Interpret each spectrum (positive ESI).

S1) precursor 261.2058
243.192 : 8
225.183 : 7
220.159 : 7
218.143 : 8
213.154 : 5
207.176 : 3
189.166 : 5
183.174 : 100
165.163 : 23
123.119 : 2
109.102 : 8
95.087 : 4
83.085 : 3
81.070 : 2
Main product ions: 183.174 C12H23O+, 165.163 C12H21+, 109.102 C8H13+. Likely formula C14H28O4 ([M+H]+, ion C14H29O4+). Elutes at 1046 s.
Structure candidates for C14H28O4 [M+H]+, most likely first: 3,11-dihydroxy-6,8-dimethyldodecanoic acid, CC(O)CCC(C)CC(C)CCC(O)CC(=O)O (0.17) | 3,14-dihydroxymyristic acid, O=C(O)CC(O)CCCCCCCCCCCO (0.07) | CCCCCCCCCC(O)CC(O)CC(=O)O (in silico) (0.06) | Ipurolic acid, CCCC(O)CCCCCCCC(O)CC(=O)O (0.04) | 3,5-dihydroxy-6,8,8-trimethylundecanoic acid, CCCC(C)(C)CC(C)C(O)CC(O)CC(=O)O (0.03) | not listed (0.63)

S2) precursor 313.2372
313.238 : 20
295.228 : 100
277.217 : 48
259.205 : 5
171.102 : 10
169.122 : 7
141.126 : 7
Main product ions: 295.228 C18H31O3+, 277.217 C18H29O2+, 169.122 C10H17O2+. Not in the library, but it fragments like FA 18:3;O offset by +18.0106 = +H2O. Ion formula C18H33O4+. Suggests water added: a hydrated form, or a less dehydrated ion of the same compound. The link is tentative. Elutes at 1049 s.

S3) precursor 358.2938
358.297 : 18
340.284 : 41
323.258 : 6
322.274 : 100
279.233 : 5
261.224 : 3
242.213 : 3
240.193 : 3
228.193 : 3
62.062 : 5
Fragment formulas: 340.284 C20H38NO3+, 322.274 C20H36NO2+. Composition C20H40NO4+; not identified further. Elutes at 1049 s.

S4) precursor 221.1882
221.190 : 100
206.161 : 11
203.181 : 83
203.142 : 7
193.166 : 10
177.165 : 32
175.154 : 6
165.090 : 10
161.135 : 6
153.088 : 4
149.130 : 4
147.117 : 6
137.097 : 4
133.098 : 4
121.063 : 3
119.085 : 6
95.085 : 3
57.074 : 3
Main product ions: 203.181 C15H23+, 177.165 C13H21+, 147.117 C11H15+, 119.085 C9H11+. Composition C15H25O+; not identified further. Likely class: Prenol lipids. Elutes at 1053 s.
Structure candidates for C15H24O [M+H]+, most likely first: b-Caryophyllene oxide, C=C1CCC2OC2(C)CCC2C1CC2(C)C (0.10) | Nootkatol, C=C(C)C1CCC2=CC(O)CC(C)C2(C)C1 (0.09) | not listed (0.81)

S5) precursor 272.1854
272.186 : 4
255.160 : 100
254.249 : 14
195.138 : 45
Composition C14H26NO4+; not identified further. Elutes at 1053 s.

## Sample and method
Acquired on: TripleTOF 5600
Run type: medium control
Material: culture medium
Method: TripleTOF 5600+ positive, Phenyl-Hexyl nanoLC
Treatment: 1 M NaCl (optimal)
Title: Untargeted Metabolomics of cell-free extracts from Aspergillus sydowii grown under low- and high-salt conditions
